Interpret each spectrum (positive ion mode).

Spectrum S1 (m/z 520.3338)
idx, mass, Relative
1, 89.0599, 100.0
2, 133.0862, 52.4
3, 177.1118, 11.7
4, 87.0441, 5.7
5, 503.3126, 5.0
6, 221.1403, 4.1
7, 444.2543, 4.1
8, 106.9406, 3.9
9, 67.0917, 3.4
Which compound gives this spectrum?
Level 2: undecaethylene glycol | C22H46O12 | [M+NH4]+ | OCCOCCOCCOCCOCCOCCOCCOCCOCCOCCOCCO. Compound class: Organic oxygen compounds / Organooxygen compounds. tR 174 s.
Assigned peaks: 87.0441 C4H7O2+; 89.0599 C4H9O2+ (*CCOCCO); 133.0862 C6H13O3+ (*CCOCCOCCO); 177.1118 C8H17O4+ (*CCOCCOCCOCCO)

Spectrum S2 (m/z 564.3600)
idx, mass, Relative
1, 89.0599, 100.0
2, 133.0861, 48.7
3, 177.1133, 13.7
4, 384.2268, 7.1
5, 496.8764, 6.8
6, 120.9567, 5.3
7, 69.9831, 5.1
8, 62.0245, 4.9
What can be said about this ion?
[M+NH4]+ of C24H50O13: dodecaethylene glycol, OCCOCCOCCOCCOCCOCCOCCOCCOCCOCCOCCOCCO. Likely class: Organooxygen compounds. tR 180 s.
Structure candidates for C24H50O13 [M+NH4]+, most likely first: dodecaethylene glycol, OCCOCCOCCOCCOCCOCCOCCOCCOCCOCCOCCOCCO, p=94%; something else, p=6%
Assigned peaks: 89.0599 C4H9O2+ (*CCOCCO); 133.0861 C6H13O3+ (*CCOCCOCCO)

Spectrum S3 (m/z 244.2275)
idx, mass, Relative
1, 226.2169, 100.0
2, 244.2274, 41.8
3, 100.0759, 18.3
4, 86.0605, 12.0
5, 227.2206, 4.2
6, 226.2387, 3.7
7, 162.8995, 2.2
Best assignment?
Ion C14H30NO2+, likely [M+H]+ of C14H29NO2; structure open. tR 266 s.
Assigned peaks: 86.0605 C4H8NO+ loss of C10H22O; 100.0759 C5H10NO+ loss of C9H20O; 226.2169 C14H28NO+ loss of H2O; 244.2274 precursor

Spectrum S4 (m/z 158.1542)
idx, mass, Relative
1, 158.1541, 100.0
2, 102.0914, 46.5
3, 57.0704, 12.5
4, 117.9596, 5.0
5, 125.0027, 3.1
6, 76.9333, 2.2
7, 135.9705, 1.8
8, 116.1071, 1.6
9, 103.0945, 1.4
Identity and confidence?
Ion C9H20NO+, likely [M+H]+ of C9H19NO; structure open. tR 276 s.
Assigned peaks: 57.0704 C4H9+ loss of C5H11NO; 102.0914 C5H12NO+ loss of C4H8; 158.1541 precursor

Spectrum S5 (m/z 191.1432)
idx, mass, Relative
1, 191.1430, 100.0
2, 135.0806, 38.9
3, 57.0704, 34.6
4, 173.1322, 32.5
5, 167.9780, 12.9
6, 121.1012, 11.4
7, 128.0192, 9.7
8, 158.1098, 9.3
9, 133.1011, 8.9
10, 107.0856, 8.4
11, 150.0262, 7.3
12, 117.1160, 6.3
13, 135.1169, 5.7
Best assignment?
The ion is C13H19O+. tR 291 s.
Assigned peaks: 57.0704 C4H9+ loss of C9H10O; 107.0856 C8H11+ loss of C5H8O; 121.1012 C9H13+ loss of C4H6O; 133.1011 C10H13+ loss of C3H6O; 135.0806 C9H11O+ loss of C4H8; 135.1169 C10H15+ loss of C3H4O; 158.1098 C12H14+•; 173.1322 C13H17+ loss of H2O; 191.1430 precursor

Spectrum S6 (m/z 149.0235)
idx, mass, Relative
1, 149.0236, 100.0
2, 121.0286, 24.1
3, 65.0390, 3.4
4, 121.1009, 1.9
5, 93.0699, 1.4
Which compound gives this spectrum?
The ion is C8H5O3+. May be an in-source fragment. tR 298 s.
Assigned peaks: 65.0390 C5H5+ loss of C3O3; 121.0286 C7H5O2+ loss of CO; 149.0236 precursor

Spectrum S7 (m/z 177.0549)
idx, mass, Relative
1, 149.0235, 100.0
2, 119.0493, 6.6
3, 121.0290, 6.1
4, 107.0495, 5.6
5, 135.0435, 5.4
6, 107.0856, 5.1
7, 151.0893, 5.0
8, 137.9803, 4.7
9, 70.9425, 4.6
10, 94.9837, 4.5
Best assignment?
The ion is C10H9O3+. tR 299 s.
Assigned peaks: 107.0495 C7H7O+ loss of C3H2O2; 119.0493 C8H7O+ loss of C2H2O2; 121.0290 C7H5O2+ loss of C3H4O; 135.0435 C8H7O2+ loss of C2H2O; 149.0235 C8H5O3+ loss of C2H4

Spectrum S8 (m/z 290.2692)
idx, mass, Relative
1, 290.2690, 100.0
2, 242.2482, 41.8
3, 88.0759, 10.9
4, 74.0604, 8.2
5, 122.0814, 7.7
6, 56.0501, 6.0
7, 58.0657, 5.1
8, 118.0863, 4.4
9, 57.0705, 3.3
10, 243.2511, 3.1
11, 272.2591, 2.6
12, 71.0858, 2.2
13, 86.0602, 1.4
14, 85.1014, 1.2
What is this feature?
The ion is C16H36NO3+. Likely class: Organonitrogen compounds. tR 307 s.
Assigned peaks: 56.0501 C3H6N+; 57.0705 C4H9+; 58.0657 C3H8N+; 71.0858 C5H11+; 74.0604 C3H8NO+; 88.0759 C4H10NO+; 118.0863 C5H12NO2+ loss of C11H24O; 122.0814 C4H12NO3+ loss of C12H24; 242.2482 C15H32NO+ loss of CH4O2; 272.2591 C16H34NO2+ loss of H2O; 290.2690 precursor

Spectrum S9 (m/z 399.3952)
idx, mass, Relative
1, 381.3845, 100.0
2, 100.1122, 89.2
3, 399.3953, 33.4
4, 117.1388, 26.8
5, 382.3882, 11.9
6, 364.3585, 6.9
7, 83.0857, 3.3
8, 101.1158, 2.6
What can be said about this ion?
Ion C24H51N2O2+, likely [M+H]+ of C24H50N2O2; structure open. Likely class: Fatty Acyls. tR 330 s.
Structure candidates for C24H50N2O2 [M+H]+, most likely first: N-(6-aminohexyl)-12-hydroxyoctadecanamide, CCCCCCC(O)CCCCCCCCCCC(=O)NCCCCCCN, p=30%; CCCCCCCCCCCCCCCC(O)CC(=O)NCCCCCCN (in silico), p=4%; CCCCCCCCC(O)CCCCCCCCC(=O)NCCCCCCN (in silico), p=3%; something else, p=63%
Assigned peaks: 100.1122 C6H14N+; 117.1388 C6H17N2+; 364.3585 C24H46NO+ loss of H2O + NH3; 381.3845 C24H49N2O+ loss of H2O; 399.3953 precursor

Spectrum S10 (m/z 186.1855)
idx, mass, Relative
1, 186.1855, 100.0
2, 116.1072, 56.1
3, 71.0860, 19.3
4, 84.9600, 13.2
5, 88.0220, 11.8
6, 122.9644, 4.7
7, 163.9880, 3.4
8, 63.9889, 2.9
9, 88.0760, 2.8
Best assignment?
Ion C11H24NO+, likely [M+H]+ of C11H23NO; structure open. tR 335 s.
Structure candidates for C11H23NO [M+H]+, most likely first: CCC(C)CNC(=O)C(C)C(C)C (in silico), p=12%; N-[(2S)-2-methylbutyl]hexanamide, CCCCCC(=O)NCC(C)CC, p=8%; 3-methyl-N-(2-methylbutyl)pentanamide, CCC(C)CNC(=O)CC(C)CC, p=8%; N-pentylhexanamide, CCCCCNC(=O)CCCCC, p=7%; something else, p=65%
Assigned peaks: 71.0860 C5H11+ loss of C6H13NO; 88.0760 C4H10NO+ loss of C7H14; 116.1072 C6H14NO+ loss of C5H10; 186.1855 precursor

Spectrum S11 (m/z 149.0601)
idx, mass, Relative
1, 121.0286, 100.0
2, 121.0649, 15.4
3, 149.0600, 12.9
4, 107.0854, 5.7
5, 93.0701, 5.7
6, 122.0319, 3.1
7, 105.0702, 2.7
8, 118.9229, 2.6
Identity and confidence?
The ion is C9H9O2+. tR 335 s.
Assigned peaks: 93.0701 C7H9+ loss of C2O2; 121.0286 C7H5O2+ loss of C2H4; 121.0649 C8H9O+ loss of CO; 149.0600 precursor

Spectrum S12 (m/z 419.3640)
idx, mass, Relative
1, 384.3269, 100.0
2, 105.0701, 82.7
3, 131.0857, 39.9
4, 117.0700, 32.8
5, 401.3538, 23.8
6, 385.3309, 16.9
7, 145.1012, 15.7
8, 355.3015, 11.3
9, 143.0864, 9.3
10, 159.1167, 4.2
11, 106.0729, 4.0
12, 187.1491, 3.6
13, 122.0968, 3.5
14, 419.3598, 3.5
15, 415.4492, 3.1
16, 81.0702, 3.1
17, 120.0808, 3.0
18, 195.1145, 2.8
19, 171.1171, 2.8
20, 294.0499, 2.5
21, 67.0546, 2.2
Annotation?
Ion C26H47N2O2+, likely [M+H]+ of C26H46N2O2; structure open. tR 335 s.
Assigned peaks: 105.0701 C8H9+; 117.0700 C9H9+; 131.0857 C10H11+; 143.0864 C11H11+; 145.1012 C11H13+; 159.1167 C12H15+; 355.3015 C25H39O+ loss of CH8N2O; 384.3269 C26H42NO+ loss of H2O + NH3; 401.3538 C26H45N2O+ loss of H2O; 419.3598 precursor

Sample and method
Instrument: Q Exactive
Method: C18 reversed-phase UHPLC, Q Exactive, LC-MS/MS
Run type: blank
Title: ONR - Primary - Standards
Keywords: metabolomics, ONR, SEED, Standards
